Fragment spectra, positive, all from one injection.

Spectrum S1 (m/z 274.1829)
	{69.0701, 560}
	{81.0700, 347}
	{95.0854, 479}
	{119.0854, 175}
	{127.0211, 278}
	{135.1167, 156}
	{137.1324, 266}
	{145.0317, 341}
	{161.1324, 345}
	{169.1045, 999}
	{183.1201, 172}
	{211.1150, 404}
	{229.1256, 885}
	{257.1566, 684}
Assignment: Composition C14H28NO2S+; not identified further. (p = 0.93). Elutes at 4.4 min.

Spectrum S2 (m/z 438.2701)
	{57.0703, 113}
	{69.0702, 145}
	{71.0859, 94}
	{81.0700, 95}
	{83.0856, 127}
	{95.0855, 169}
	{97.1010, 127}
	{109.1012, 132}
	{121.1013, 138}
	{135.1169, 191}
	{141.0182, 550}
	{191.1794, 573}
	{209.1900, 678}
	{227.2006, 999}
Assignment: C20H40NO9+; most likely C20H36O9 as [M+NH4]+. No structure assigned. Class: Fatty Acyls. (p = 0.99). Elutes at 4.6 min.

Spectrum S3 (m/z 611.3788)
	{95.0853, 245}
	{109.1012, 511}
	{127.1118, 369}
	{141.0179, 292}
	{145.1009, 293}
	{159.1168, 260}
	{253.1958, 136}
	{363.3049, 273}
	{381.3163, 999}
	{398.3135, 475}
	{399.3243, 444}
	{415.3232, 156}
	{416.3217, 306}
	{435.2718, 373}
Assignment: Composition C33H55O10+; not identified further. (p = 0.98). Elutes at 4.6 min.

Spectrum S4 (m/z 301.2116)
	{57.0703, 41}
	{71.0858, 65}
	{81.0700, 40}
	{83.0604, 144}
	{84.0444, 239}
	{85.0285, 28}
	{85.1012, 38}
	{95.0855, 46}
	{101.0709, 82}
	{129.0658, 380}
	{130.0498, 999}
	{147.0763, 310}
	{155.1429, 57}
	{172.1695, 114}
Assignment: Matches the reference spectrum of Gln-C10:0. Formula C15H28N2O4, ion [M+H]+, structure CCCCCCCCCC(=O)NC(CCC(N)=O)C(=O)O. A positional isomer or stereoisomer could give the same spectrum. Elutes at 4.5 min.

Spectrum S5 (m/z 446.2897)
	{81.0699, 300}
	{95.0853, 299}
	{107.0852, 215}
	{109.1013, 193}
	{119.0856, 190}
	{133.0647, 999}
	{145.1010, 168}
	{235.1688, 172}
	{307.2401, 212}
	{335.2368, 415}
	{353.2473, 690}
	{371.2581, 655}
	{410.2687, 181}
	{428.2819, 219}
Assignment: Composition C26H40NO5+; not identified further. (p = 1.00). Elutes at 4.7 min.

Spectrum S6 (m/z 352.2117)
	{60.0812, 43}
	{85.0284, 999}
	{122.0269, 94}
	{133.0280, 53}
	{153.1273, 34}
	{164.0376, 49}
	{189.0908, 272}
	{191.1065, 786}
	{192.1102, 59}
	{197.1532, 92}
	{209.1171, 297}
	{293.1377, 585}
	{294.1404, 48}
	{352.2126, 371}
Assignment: Composition C19H30NO5+; not identified further. (p = 0.98). Elutes at 4.4 min.

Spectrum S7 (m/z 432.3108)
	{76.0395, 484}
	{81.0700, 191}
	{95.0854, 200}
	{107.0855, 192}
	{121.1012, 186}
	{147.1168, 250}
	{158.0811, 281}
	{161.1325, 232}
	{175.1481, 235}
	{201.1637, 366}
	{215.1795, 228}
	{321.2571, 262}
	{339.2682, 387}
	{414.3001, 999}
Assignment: Glycoursodeoxycholic acid, C26H43NO5, [M+H-H2O]+, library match (level 2). SMILES C12CC(O)CCC1(C)C1CCC3(C)C(C(C)CCC(=O)NCC(=O)O)CCC3C1C(O)C2. Elutes at 4.5 min.

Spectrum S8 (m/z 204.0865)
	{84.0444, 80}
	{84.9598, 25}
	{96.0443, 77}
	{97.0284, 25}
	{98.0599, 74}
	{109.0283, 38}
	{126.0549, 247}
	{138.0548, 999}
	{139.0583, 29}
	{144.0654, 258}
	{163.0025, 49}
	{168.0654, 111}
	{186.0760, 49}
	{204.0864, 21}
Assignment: Composition C8H14NO5+; not identified further. Class: Organooxygen compounds. (p = 1.00). Elutes at 4.4 min.

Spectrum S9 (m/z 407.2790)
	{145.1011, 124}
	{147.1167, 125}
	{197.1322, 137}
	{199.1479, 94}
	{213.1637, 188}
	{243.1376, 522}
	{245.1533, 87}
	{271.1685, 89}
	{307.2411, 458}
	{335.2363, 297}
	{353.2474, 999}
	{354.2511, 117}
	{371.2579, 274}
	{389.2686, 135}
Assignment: [M+H]+, C24H38O5, CC(CCC(=O)O)C1CCC2C3C(O)CC4CC(O)CCC4(C)C3CC(=O)C12C, 3-alpha-7-beta-12-keto [level 2] Stereochemistry is not determined. Elutes at 4.6 min.

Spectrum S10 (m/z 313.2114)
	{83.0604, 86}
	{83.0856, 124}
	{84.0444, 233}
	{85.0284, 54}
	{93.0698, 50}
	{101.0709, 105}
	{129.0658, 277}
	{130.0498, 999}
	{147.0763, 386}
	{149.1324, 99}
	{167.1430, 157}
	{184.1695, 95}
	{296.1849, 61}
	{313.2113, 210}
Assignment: Composition C16H29N2O4+; not identified further. (p = 1.00). Elutes at 4.5 min.

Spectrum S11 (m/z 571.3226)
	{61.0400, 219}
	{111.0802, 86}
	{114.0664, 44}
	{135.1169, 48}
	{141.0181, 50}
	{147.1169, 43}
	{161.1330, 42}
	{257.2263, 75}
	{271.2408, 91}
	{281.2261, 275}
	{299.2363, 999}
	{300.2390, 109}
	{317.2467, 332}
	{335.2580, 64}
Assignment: No confident match or formula. Elutes at 4.7 min.

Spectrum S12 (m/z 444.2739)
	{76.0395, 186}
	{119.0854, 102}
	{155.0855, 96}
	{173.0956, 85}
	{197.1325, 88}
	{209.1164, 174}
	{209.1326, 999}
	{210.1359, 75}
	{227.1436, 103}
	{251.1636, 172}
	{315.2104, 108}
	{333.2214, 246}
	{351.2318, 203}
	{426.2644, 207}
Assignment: Composition C26H38NO5+; not identified further. (p = 1.00). Elutes at 4.6 min.

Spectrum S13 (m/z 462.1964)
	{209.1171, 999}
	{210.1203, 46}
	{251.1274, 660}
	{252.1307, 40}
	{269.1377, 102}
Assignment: C20H32NO11+; most likely C20H28O11 as [M+NH4]+. No structure assigned. (p = 0.99). Elutes at 4.5 min.

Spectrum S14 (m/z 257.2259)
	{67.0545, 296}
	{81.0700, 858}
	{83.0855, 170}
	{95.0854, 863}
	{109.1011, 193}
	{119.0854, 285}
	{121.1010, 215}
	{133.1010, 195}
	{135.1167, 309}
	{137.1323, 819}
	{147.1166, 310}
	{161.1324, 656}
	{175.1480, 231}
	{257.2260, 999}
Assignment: Composition C19H29+; not identified further. (p = 0.96). Elutes at 4.5 min.

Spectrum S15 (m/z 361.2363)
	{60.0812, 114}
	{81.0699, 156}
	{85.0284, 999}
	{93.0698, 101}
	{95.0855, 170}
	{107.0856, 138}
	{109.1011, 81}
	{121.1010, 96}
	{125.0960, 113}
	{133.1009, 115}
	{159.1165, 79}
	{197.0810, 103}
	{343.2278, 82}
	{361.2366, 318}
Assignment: Composition C22H33O4+; not identified further. (p = 0.99). Elutes at 4.4 min.

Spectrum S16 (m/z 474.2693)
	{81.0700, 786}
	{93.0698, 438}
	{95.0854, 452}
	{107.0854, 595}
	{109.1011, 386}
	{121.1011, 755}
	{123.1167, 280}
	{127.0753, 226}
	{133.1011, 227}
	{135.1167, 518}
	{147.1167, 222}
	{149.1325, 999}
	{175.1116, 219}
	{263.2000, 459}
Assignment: C23H40NO9+; most likely C23H36O9 as [M+NH4]+. No structure assigned. (p = 0.95). Elutes at 4.6 min.

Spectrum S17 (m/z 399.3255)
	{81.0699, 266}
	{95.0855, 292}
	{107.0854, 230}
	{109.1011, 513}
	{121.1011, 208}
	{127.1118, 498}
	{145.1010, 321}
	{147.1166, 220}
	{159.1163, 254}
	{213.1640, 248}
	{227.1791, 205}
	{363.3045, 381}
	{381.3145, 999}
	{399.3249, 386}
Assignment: Composition C27H43O2+; not identified further. (p = 1.00). Elutes at 4.6 min.

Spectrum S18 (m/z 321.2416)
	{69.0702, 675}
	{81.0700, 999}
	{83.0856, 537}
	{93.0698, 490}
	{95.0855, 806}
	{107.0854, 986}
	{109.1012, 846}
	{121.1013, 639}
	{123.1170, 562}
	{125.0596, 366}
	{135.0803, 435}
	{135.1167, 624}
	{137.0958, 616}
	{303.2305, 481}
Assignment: Composition C20H33O3+; not identified further. (p = 1.00). Elutes at 4.7 min.

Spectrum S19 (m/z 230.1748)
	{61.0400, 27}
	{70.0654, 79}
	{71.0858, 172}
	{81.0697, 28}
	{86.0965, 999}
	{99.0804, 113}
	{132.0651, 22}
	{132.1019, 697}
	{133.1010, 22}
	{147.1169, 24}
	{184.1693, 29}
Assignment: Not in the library, but it fragments like Leu-C7:0 (CCCCCCC(=O)NC(CC(C)C)C(=O)O) offset by -14.0157 = -CH2. Likely C12H23NO3, observed as [M+H]+. Likely change: one CH2 fewer (demethylated form or lower homolog). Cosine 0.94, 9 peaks. Elutes at 4.4 min.

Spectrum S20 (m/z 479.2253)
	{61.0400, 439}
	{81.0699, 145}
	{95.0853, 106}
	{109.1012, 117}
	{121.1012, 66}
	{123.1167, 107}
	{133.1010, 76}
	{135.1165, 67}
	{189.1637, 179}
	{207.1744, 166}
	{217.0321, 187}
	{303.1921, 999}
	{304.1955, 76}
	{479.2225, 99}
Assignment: C23H36NaO9+; most likely C23H36O9 as [M+Na]+. No structure assigned. (p = 0.96). Elutes at 4.6 min.

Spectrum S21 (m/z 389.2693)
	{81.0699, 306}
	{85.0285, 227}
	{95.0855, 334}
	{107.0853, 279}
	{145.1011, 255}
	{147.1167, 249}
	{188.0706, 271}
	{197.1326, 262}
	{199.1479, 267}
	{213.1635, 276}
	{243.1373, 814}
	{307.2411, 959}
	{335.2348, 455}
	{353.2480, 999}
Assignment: Composition C24H37O4+; not identified further. Class: Steroids and steroid derivatives. (p = 1.00). Elutes at 4.6 min.

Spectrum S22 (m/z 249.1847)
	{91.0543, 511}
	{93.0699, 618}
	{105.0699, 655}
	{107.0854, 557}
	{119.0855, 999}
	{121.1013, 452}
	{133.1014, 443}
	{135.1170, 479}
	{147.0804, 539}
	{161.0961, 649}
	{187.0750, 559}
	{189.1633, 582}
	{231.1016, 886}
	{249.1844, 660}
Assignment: Composition C16H25O2+; not identified further. (p = 1.00). Elutes at 4.7 min.

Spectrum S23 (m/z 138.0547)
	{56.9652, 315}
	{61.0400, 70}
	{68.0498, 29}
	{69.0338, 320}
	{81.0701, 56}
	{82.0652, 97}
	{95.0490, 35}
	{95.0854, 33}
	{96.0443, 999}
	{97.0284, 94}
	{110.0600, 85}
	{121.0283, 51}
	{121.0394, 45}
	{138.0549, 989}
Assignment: Composition C7H8NO2+; not identified further. (p = 0.97). Elutes at 4.4 min.

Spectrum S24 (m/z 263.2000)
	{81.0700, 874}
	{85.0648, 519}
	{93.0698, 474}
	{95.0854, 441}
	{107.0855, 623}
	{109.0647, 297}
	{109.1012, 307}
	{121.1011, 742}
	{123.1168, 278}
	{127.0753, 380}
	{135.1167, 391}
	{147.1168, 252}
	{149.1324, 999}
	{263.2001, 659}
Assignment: Composition C17H27O2+; not identified further. (p = 1.00). Elutes at 4.6 min.

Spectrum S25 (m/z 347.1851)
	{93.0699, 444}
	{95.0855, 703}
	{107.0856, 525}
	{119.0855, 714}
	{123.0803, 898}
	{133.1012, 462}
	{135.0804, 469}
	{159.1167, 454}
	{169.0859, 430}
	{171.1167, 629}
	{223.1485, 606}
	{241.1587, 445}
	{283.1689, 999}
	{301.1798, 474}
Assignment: Composition C20H27O5+; not identified further. (p = 1.00). Elutes at 4.7 min.

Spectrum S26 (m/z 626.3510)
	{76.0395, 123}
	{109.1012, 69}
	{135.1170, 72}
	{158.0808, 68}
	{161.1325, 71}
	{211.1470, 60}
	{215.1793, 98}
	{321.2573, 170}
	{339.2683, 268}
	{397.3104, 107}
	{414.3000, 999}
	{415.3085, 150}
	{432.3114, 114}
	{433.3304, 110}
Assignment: C32H52NO11+; most likely C32H51NO11 as [M+H]+. No structure assigned. (p = 0.96). Elutes at 4.6 min.
Possible structures for C32H51NO11 [M+H]+ (probability): 0.17 Glycochenodeoxycholic acid 3-glucuronide, CC(CCC(=O)NCC(=O)O)C1CCC2C3C(O)CC4CC(OC5OC(C(=O)O)C(O)C(O)C5O)CCC4(C)C3CCC12C; 0.12 CC(CCC(=O)NCC(=O)O)C1CCC2C3CCC4CC(OC5OC(C(=O)O)C(O)C(O)C5O)CCC4(C)C3CC(O)C12C (in silico); 0.71 other

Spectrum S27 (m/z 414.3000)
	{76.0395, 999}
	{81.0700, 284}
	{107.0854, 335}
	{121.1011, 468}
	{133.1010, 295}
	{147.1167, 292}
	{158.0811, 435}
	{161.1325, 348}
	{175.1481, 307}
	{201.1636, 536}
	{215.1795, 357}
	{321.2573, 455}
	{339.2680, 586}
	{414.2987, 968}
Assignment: Composition C26H40NO3+; not identified further. (p = 1.00). Elutes at 4.5 min.

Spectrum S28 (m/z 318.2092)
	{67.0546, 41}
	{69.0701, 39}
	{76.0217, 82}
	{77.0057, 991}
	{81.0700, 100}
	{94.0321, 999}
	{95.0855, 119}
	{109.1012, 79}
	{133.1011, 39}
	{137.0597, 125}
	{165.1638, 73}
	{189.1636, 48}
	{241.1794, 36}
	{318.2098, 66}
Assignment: Composition C16H32NO3S+; not identified further. (p = 0.96). Elutes at 4.6 min.

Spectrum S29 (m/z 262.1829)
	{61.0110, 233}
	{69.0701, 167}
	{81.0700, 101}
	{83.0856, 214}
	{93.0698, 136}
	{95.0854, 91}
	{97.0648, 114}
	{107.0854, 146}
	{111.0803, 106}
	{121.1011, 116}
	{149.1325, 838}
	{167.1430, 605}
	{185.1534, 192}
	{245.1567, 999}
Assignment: Formula only (level 4): ion C13H28NO2S+; adduct uncertain. Elutes at 4.4 min.

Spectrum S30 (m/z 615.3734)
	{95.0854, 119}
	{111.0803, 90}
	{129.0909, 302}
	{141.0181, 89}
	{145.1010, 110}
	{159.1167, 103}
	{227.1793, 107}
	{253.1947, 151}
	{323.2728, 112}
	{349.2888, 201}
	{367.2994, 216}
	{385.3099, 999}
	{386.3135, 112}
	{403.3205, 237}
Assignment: C32H55O11+; most likely C32H54O11 as [M+H]+. No structure assigned. (p = 0.93). Elutes at 4.4 min.

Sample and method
Source: Homo sapiens
MS platform: Q Exactive
Study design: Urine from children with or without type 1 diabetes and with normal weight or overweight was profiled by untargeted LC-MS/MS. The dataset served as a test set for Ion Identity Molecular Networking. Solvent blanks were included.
Material: urine
Method: C18 RP-UHPLC, positive mode, Q Exactive
Data set: IIN - Seed Urine Data
